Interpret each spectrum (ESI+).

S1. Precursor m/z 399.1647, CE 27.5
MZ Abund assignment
61.029 5 C2H5O2+
67.055 11 C5H7+
69.034 7 C4H5O+
69.071 100 C5H9+
81.034 14 C5H5O+
81.071 33 C6H9+
85.029 11 C4H5O2+
95.086 7 C7H11+
97.029 5 C5H5O2+
107.086 8 C8H11+
109.029 11 C6H5O2+
109.102 11 C8H13+
123.117 46 C9H15+
127.039 15 C6H7O3+
129.018 8 C5H5O4+
151.112 49 C10H15O+
158.976 5
399.165 5 C19H27O9+ precursor
Result: Ion formula C19H27O9+; adduct and structure open.

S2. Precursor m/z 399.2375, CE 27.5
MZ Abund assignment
79.055 24 C6H7+
81.070 53 C6H9+
85.029 33 C4H5O2+
93.070 33 C7H9+
105.070 75 C8H9+
107.086 28 C8H11+
109.101 30 C8H13+
119.086 46 C9H11+
121.101 26 C9H13+
125.096 30 C8H13O+
133.101 30 C10H13+
137.096 24 C9H13O+
143.107 31 C8H15O2+
145.101 22 C11H13+
147.117 100 C11H15+
159.117 26 C12H15+
201.164 18 C15H21+
219.174 37 C15H23O+
Result: Ion formula C21H35O7+; adduct and structure open.

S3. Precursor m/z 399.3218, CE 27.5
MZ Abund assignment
55.055 2
57.071 11 C4H9+
67.055 3
69.071 4
71.086 9 C5H11+
81.070 4 C6H9+
85.102 4 C6H13+
86.097 100 C5H12N+
95.086 6 C7H11+
109.102 3
123.117 1
132.102 56 C6H14NO2+
143.118 13 C7H15N2O+
171.114 2
189.123 6 C8H17N2O3+
211.206 10 C14H27O+
240.232 10 C15H30NO+
268.228 13 C16H30NO2+
Result: C22H43N2O4+; most likely C22H42N2O4 as [M+H]+. No structure assigned. Class: Carboxylic acids and derivatives.

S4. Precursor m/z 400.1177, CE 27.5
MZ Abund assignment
55.019 19 C3H3O+
70.066 46 C4H8N+
72.082 11 C4H10N+
84.045 40 C4H6NO+
84.082 21 C5H10N+
86.097 14 C5H12N+
107.049 5 C7H7O+
110.072 13 C5H8N3+
112.040 19 C5H6NO2+
116.071 5 C5H10NO2+
125.006 55 C6H5OS+
129.102 12 C6H13N2O+
130.050 100 C5H8NO3+
151.021 38 C8H7OS+
168.048 28 C8H10NOS+
254.048 26 C11H12NO4S+
271.074 8
325.084 6
Result: C16H22N3O7S+; most likely C16H21N3O7S as [M+H]+. No structure assigned. Class: Carboxylic acids and derivatives.
Ranked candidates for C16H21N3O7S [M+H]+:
  NC(CCC(=O)NC(CSc1ccc(O)cc1)C(=O)NCC(=O)O)C(=O)O (in silico) (12%)
  NC(CCC(=O)NC(CSc1ccccc1O)C(=O)NCC(=O)O)C(=O)O (in silico) (7%)
  NC(CCC(=O)NC(CSc1cccc(O)c1)C(=O)NCC(=O)O)C(=O)O (in silico) (3%)
  other (78%)

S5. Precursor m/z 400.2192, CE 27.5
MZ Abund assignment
56.050 2
70.066 100 C4H8N+
72.081 2
84.045 2
84.081 5 C5H10N+
97.029 5 C5H5O2+
102.055 2
107.050 2
110.072 3
115.087 15 C5H11N2O+
136.062 5
141.102 4 C7H13N2O+
143.082 17 C6H11N2O2+
169.097 6 C8H13N2O2+
187.108 76 C8H15N2O3+
214.118 3
251.096 3
258.145 6 C11H20N3O4+
Result: C17H30N5O6+; most likely C17H29N5O6 as [M+H]+. No structure assigned.
Ranked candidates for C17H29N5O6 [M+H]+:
  CC(NC(=O)C1CCCN1C(=O)C(NC(=O)C(N)CC(N)=O)C(C)C)C(=O)O (in silico) (18%)
  other (82%)

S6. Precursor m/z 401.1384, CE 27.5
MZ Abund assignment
107.050 19 C7H7O+
115.054 20 C9H7+
128.062 19 C10H8+•
129.070 23 C10H9+
131.049 20 C9H7O+
141.070 19 C11H9+
145.065 65 C10H9O+
157.065 30 C11H9O+
169.065 31 C12H9O+
181.065 27 C13H9O+
199.075 45 C13H11O2+
211.076 21 C14H11O2+
223.075 56 C15H11O2+
227.070 65 C14H11O3+
251.070 32 C16H11O3+
355.133 42 C24H19O3+ (CH2O2 lost)
371.128 28 C24H19O4+ (CH2O lost)
383.128 100 C25H19O4+ (H2O lost)
Result: Ion formula C25H21O5+; adduct and structure open.

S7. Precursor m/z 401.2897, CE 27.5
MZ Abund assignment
57.071 100 C4H9+
67.055 33 C5H7+
69.034 43 C4H5O+
69.071 21 C5H9+
71.086 79 C5H11+
81.034 58 C5H5O+
81.071 48 C6H9+
83.086 37 C6H11+
85.029 35 C4H5O2+
85.102 39 C6H13+
95.086 60 C7H11+
97.029 86 C5H5O2+
99.044 36 C5H7O2+
109.029 41 C6H5O2+
109.102 32 C8H13+
123.117 19 C9H15+
127.039 52 C6H7O3+
239.237 28
Result: Ion formula C22H41O6+; adduct and structure open.

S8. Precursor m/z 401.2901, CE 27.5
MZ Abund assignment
57.071 76 C4H9+
67.055 26 C5H7+
69.034 22 C4H5O+
69.071 19 C5H9+
71.086 55 C5H11+
81.034 17 C5H5O+
81.071 37 C6H9+
83.086 33 C6H11+
85.029 16 C4H5O2+
85.102 27 C6H13+
95.086 52 C7H11+
97.029 100 C5H5O2+
99.044 37 C5H7O2+
109.029 21 C6H5O2+
109.102 24 C8H13+
127.039 29 C6H7O3+
145.049 14 C6H9O4+
239.238 30 C16H31O+
Result: Ion formula C22H41O6+; adduct and structure open.

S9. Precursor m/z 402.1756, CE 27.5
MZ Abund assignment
53.039 5 C4H5+
55.019 7 C3H3O+
57.034 8 C3H5O+
61.029 7 C2H5O2+
69.034 35 C4H5O+
73.029 5 C3H5O2+
81.034 24 C5H5O+
85.029 100 C4H5O2+
87.008 41 C3H3O3+
91.055 6
97.029 33 C5H5O2+
99.045 15 C5H7O2+
105.019 69 C3H5O4+
109.029 28 C6H5O2+
127.039 68 C6H7O3+
145.050 29 C6H9O4+
159.029 12 C6H7O5+
231.050 21 C9H11O7+
Result: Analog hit: a known compound | Cc1cc(OC2OC(COC(=O)CC(=O)O)C(O)C(O)C2O)c(C(C)C)cc1O | [M+NH4]+ | delta -30.0106 | -CH2O. That gives C18H24O9 ([M+NH4]+).

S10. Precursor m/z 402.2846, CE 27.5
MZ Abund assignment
56.965 50
67.055 90 C5H7+
69.071 34 C5H9+
70.066 57
79.055 49 C6H7+
81.070 100 C6H9+
91.055 44 C7H7+
93.070 66 C7H9+
95.086 62 C7H11+
102.859 38
105.070 54 C8H9+
107.086 67 C8H11+
109.065 41 C7H9O+
109.101 40 C8H13+
171.102 41 C9H15O3+
391.777 37
Result: Ion formula C21H40NO6+; adduct and structure open.

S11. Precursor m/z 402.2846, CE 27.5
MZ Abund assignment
55.055 13 C4H7+
67.055 19 C5H7+
69.071 20 C5H9+
79.055 18 C6H7+
81.070 21 C6H9+
91.055 19 C7H7+
93.070 17 C7H9+
95.086 11 C7H11+
105.070 10 C8H9+
107.050 100 C7H7O+
107.086 16 C8H11+
119.086 11 C9H11+
131.085 9 C10H11+
148.076 20
260.165 10
275.200 11
286.201 11
296.186 42
Result: Ion formula C21H40NO6+; adduct and structure open.

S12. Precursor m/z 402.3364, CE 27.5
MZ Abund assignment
55.055 3
67.055 2
69.071 3
70.043 1
79.055 1
81.070 2
83.086 2
91.055 5 C7H7+
93.070 10 C7H9+
95.050 2
95.086 2
97.102 1
103.055 5 C8H7+
109.101 1
121.065 100 C8H9O+
135.117 1
138.091 30 C8H12NO+
402.336 34 C26H44NO2+ precursor
Result: C26H44NO2+; most likely C26H43NO2 as [M+H]+. No structure assigned. Class: Phenols.

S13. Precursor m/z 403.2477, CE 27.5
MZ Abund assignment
55.055 5 C4H7+
67.055 5 C5H7+
69.071 8 C5H9+
79.055 5 C6H7+
81.071 5 C6H9+
91.055 5 C7H7+
93.070 4 C7H9+
95.086 5 C7H11+
105.070 5 C8H9+
107.050 100 C7H7O+
121.065 4 C8H9O+
121.101 3
339.234 5
357.242 11
367.227 17 C24H31O3+ (2 H2O lost)
385.237 33 C24H33O4+ (H2O lost)
398.184 8
403.248 5 C24H35O5+ precursor
Result: Ion formula C24H35O5+; adduct and structure open.

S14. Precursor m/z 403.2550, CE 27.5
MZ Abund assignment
69.071 4
70.066 18 C4H8N+
72.082 6 C4H10N+
74.061 2
75.056 5 C2H7N2O+
84.045 5 C4H6NO+
84.081 9 C5H10N+
86.097 100 C5H12N+
107.050 7 C7H7O+
110.072 3
120.081 5 C8H10N+
129.102 5 C6H13N2O+
130.050 3
143.118 24 C7H15N2O+
171.113 14 C8H15N2O2+
215.139 8 C10H19N2O3+
233.150 12 C10H21N2O4+
284.196 2
Result: C18H35N4O6+; most likely C18H34N4O6 as [M+H]+. No structure assigned. Class: Polypeptides.

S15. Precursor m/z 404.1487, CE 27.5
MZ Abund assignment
58.996 19 C2H3S+
69.071 5 C5H9+
76.022 100 C2H6NS+
79.055 9 C6H7+
84.045 36 C4H6NO+
86.990 4 C3H3OS+
97.065 96 C6H9O+
116.017 26 C4H6NOS+
130.050 25 C5H8NO3+
142.032 10 C6H8NOS+
144.011 15 C5H6NO2S+
162.022 51 C5H8NO3S+
170.027 3
179.049 80 C5H11N2O3S+
233.059 27 C8H13N2O4S+
245.058 5
291.065 4
308.091 23 C10H18N3O6S+ (C6H8O lost)
Result: C16H26N3O7S+; most likely C16H25N3O7S as [M+H]+. No structure assigned. Class: Carboxylic acids and derivatives.

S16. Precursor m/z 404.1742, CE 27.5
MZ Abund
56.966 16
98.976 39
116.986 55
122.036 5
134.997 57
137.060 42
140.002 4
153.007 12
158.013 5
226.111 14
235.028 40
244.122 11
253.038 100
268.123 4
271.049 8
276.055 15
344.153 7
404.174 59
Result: Unknown.

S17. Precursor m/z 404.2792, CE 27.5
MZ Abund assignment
55.055 2 C4H7+
69.071 4 C5H9+
79.055 2 C6H7+
93.070 2
106.065 4 C7H8N+
107.049 3 C7H7O+
118.065 9 C8H8N+
131.073 5 C9H9N+•
132.081 4 C9H10N+
146.096 7 C10H12N+
160.112 7 C11H14N+
196.931 7
244.206 8 C17H26N+
254.919 2
272.201 45 C18H26NO+
290.211 10
386.269 40
404.279 100 C24H38NO4+ precursor
Result: Ion formula C24H38NO4+; adduct and structure open.

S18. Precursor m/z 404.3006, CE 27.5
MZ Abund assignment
55.055 71 C4H7+
67.055 86 C5H7+
71.086 29 C5H11+
79.055 70 C6H7+
81.070 100 C6H9+
83.086 28 C6H11+
91.055 66 C7H7+
93.070 75 C7H9+
95.086 78 C7H11+
107.086 50 C8H11+
131.085 31 C10H11+
151.112 24 C10H15O+
189.112 27 C9H17O4+
227.128 30
245.138 25 C12H21O5+
269.175 68
286.202 34 C15H28NO4+
351.252 24
Result: Ion formula C21H42NO6+; adduct and structure open.

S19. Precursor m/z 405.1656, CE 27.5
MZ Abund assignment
95.073 6
96.081 11 C6H10N+
108.081 8 C7H10N+
110.097 23 C7H12N+
120.081 52 C8H10N+
121.089 7
124.076 7 C7H10NO+
138.091 100 C8H12NO+
166.086 8 C9H12NO2+
239.081 6 C14H11N2O2+
253.097 6
281.092 7
309.087 9
327.098 10 C17H15N2O5+ (C3H10O2 lost)
345.108 14 C17H17N2O6+ (C3H8O lost)
359.160 21
373.103 16
377.170 10
Result: Best formula C20H24N2O7 as [M+H]+; not identified further.

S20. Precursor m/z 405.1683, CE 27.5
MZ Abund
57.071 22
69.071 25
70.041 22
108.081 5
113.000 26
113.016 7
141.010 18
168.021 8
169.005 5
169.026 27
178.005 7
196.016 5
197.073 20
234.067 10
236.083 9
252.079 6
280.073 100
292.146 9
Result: Unknown.

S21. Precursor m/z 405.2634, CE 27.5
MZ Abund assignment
55.055 47 C4H7+
67.055 92 C5H7+
69.034 67 C4H5O+
79.055 68 C6H7+
81.071 100 C6H9+
91.055 84 C7H7+
93.070 88 C7H9+
95.086 78 C7H11+
105.070 87 C8H9+
107.086 57 C8H11+
113.000 50
119.086 67 C9H11+
131.086 63 C10H11+
145.101 52 C11H13+
169.026 50
369.242 55 C24H33O3+ (2 H2O lost)
387.253 47 C24H35O4+ (H2O lost)
405.264 78 C24H37O5+ precursor
Result: Ion formula C24H37O5+; adduct and structure open.

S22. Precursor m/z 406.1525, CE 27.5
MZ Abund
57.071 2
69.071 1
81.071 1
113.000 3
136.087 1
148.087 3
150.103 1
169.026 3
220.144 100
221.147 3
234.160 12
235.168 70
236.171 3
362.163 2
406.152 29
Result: Unassigned.

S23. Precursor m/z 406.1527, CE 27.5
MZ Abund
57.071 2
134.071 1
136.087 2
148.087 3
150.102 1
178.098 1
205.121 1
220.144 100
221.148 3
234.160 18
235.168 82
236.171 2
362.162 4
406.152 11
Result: No annotation.

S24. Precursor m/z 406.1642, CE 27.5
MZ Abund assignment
56.050 6 C3H6N+
58.996 9 C2H3S+
76.022 17 C2H6NS+
81.071 16 C6H9+
84.045 22 C4H6NO+
98.097 12 C6H12N+
113.042 6 C6H9S+
116.017 18 C4H6NOS+
130.050 7 C5H8NO3+
144.011 8 C5H6NO2S+
156.084 18 C8H14NS+
156.102 11 C8H14NO2+
157.068 8 C8H13OS+
162.022 19 C5H8NO3S+
174.095 13 C8H16NOS+
179.048 9
216.069 6 C9H14NO3S+
259.111 100 C11H19N2O3S+
Result: C16H28N3O7S+; most likely C16H27N3O7S as [M+H]+. No structure assigned. Class: Carboxylic acids and derivatives.
Ranked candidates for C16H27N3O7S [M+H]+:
  CCCC(CC=O)SCC(NC(=O)CCC(N)C(=O)O)C(=O)NCC(=O)O (30%)
  other (70%)

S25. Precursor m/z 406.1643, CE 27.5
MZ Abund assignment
56.050 8 C3H6N+
58.996 13 C2H3S+
76.022 25 C2H6NS+
81.071 19 C6H9+
84.045 33 C4H6NO+
86.991 10 C3H3OS+
87.027 10 C4H7S+
98.097 13 C6H12N+
116.017 28 C4H6NOS+
130.050 9 C5H8NO3+
144.012 11 C5H6NO2S+
156.084 25 C8H14NS+
156.102 16 C8H14NO2+
157.068 10 C8H13OS+
162.022 27 C5H8NO3S+
174.095 15 C8H16NOS+
179.049 9
259.111 100 C11H19N2O3S+
Result: C16H28N3O7S+; most likely C16H27N3O7S as [M+H]+. No structure assigned. Class: Carboxylic acids and derivatives.
Ranked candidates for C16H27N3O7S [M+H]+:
  CCCC(CC=O)SCC(NC(=O)CCC(N)C(=O)O)C(=O)NCC(=O)O (30%)
  other (70%)

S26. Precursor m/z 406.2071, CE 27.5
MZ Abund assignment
53.039 9 C4H5+
55.019 8 C3H3O+
61.029 8 C2H5O2+
69.034 35 C4H5O+
81.034 29 C5H5O+
81.071 10 C6H9+
85.029 100 C4H5O2+
87.008 35 C3H3O3+
97.029 29 C5H5O2+
99.044 15 C5H7O2+
105.019 49 C3H5O4+
107.050 11 C7H7O+
109.029 29 C6H5O2+
127.039 60 C6H7O3+
145.050 27 C6H9O4+
159.029 18 C6H7O5+
231.050 19 C9H11O7+
406.212 10 C18H32NO9+ precursor
Result: C18H32NO9+; most likely C18H28O9 as [M+NH4]+. No structure assigned.

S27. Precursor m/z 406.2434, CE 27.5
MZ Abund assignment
69.034 7 C4H5O+
70.066 8
85.029 6 C4H5O2+
89.060 12 C4H9O2+
95.086 6 C7H11+
107.050 11 C7H7O+
107.086 15 C8H11+
109.102 14 C8H13+
121.101 13 C9H13+
133.101 5 C10H13+
137.096 8 C9H13O+
149.133 9 C11H17+
151.112 19 C10H15O+
163.148 11 C12H19+
173.133 9 C13H17+
191.143 38 C13H19O+
209.154 21 C13H21O2+
227.164 100 C13H23O3+
Result: C19H36NO8+; most likely C19H32O8 as [M+NH4]+. No structure assigned.

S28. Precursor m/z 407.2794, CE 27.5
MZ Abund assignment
55.055 47 C4H7+
67.055 89 C5H7+
69.071 53 C5H9+
79.055 53 C6H7+
81.071 100 C6H9+
83.086 36 C6H11+
91.055 51 C7H7+
93.071 67 C7H9+
95.086 66 C7H11+
105.071 48 C8H9+
107.086 38 C8H11+
109.102 36 C8H13+
119.086 42 C9H11+
134.997 41
371.259 47 C24H35O3+ (2 H2O lost)
389.199 43
389.269 37 C24H37O4+ (H2O lost)
407.278 42 C24H39O5+ precursor
Result: Ion formula C24H39O5+; adduct and structure open.

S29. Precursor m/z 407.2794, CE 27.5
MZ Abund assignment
55.055 47 C4H7+
67.055 89 C5H7+
69.071 53 C5H9+
79.055 53 C6H7+
81.071 100 C6H9+
83.086 36 C6H11+
91.055 51 C7H7+
93.071 67 C7H9+
95.086 66 C7H11+
105.071 48 C8H9+
107.086 38 C8H11+
109.102 36 C8H13+
119.086 42 C9H11+
134.997 41
371.259 47 C24H35O3+ (2 H2O lost)
389.199 43
389.269 37 C24H37O4+ (H2O lost)
407.278 42 C24H39O5+ precursor
Result: Ion formula C24H39O5+; adduct and structure open.

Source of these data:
Species named by the depositors: Cucurbita moschata
Instrument: Q Exactive
Project: Reference metabolome of Cucurbita moschata, several tissues, redundant spectra removed
